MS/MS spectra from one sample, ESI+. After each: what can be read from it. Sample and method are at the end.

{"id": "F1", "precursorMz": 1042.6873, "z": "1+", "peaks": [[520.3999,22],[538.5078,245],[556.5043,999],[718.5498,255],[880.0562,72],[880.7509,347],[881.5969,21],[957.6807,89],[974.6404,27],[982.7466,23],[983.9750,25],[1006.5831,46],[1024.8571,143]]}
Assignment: Unassigned. Elutes at 49.1 min.

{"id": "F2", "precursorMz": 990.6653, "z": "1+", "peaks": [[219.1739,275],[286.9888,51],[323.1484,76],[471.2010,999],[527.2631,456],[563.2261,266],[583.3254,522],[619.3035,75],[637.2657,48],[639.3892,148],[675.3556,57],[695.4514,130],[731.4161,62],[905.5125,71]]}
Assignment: No annotation. Elutes at 51.1 min.

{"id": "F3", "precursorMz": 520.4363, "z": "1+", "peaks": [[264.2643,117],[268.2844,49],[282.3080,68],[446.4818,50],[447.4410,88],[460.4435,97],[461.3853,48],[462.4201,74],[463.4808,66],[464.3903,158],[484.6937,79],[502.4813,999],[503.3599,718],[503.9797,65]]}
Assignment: Not annotated. Elutes at 49.7 min.

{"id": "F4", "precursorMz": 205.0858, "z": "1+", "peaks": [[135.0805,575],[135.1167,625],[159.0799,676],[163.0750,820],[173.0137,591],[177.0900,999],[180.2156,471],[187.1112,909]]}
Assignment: Ion formula C12H13O3+; adduct and structure open. Estimated probability 1.00. Elutes at 51.2 min.
Assigned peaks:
135.0805 = C9H11O+ loss of C3H2O2
159.0799 = C11H11O+ loss of CH2O2
163.0750 = C10H11O2+ loss of C2H2O
177.0900 = C11H13O2+ loss of CO

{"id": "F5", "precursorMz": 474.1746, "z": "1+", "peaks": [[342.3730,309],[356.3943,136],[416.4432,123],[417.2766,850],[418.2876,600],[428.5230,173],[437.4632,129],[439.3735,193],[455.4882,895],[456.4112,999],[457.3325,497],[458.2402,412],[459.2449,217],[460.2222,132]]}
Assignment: No confident match or formula. Elutes at 50.2 min.

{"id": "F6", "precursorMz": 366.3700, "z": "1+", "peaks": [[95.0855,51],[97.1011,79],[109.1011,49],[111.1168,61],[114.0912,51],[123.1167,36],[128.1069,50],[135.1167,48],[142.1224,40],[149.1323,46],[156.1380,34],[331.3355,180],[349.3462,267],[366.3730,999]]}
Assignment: Ion C24H48NO+, likely [M+H]+ of C24H47NO; structure open. Likely class: Fatty Acyls. Estimated probability 0.98. Elutes at 49.3 min.
Assigned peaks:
95.0855 = C7H11+
97.1011 = C7H13+
109.1011 = C8H13+
111.1168 = C8H15+
114.0912 = C6H12NO+
123.1167 = C9H15+
128.1069 = C7H14NO+
135.1167 = C10H15+
142.1224 = C8H16NO+
149.1323 = C11H17+
156.1380 = C9H18NO+
331.3355 = C24H43+ loss of H2O + NH3
349.3462 = C24H45O+ loss of NH3
366.3730 = C24H48NO+ precursor

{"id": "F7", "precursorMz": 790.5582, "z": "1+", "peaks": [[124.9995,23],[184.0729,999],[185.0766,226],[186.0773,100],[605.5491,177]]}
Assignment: Ion C42H81NO10P+, likely [M+H]+ of C42H80NO10P; structure open. Likely class: Glycerophospholipids. Estimated probability 0.92. Elutes at 49.1 min.
Assigned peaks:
184.0729 = C5H15NO4P+
605.5491 = C39H73O4+

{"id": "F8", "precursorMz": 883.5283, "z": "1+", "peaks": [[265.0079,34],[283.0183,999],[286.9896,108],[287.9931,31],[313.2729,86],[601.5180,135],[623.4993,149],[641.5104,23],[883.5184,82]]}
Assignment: Ion C45H81NaO13P+, likely [M+Na]+ of C45H81O13P; structure open. Likely class: Glycerophospholipids. Estimated probability 0.95. Elutes at 51.0 min.
Assigned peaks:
283.0183 = C6H13NaO9P+
313.2729 = C19H37O3+

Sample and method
Source: Homo sapiens
Mass spectrometer: LTQ Orbitrap Velos
Study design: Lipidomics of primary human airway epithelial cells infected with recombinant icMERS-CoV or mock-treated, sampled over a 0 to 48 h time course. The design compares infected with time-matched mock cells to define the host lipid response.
Sample metadata: extract: MPLEx chloroform/methanol, lipid phase; treatment: mock infection; time: 48 h; method: lipidomics, positive mode, LC-MS/MS, LTQ Orbitrap Velos; material: primary human airway epithelial cells
Project: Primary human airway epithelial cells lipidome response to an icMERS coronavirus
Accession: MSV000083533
